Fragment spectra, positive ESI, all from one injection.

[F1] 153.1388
(96.081,10) [C6H10N+ (loss of C3H7N)]
(125.108,11) [C7H13N2+ (loss of C2H4)]
(136.100,4)
(153.139,100) [C9H17N2+ (precursor)]
Result: Composition C9H17N2+; not identified further. Confidence 0.99. Observed at 11.7 min.

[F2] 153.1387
(96.081,9) [C6H10N+ (loss of C3H7N)]
(98.084,2)
(111.092,5) [C6H11N2+ (loss of C3H6)]
(123.092,1) [C7H11N2+ (loss of C2H6)]
(125.108,10) [C7H13N2+ (loss of C2H4)]
(136.098,1)
(153.138,100) [C9H17N2+ (precursor)]
Result: Composition C9H17N2+; not identified further. Class: Azepanes. Confidence 1.00. Observed at 12.2 min.

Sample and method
Organism: Mus musculus
Acquired on: maXis
Preparation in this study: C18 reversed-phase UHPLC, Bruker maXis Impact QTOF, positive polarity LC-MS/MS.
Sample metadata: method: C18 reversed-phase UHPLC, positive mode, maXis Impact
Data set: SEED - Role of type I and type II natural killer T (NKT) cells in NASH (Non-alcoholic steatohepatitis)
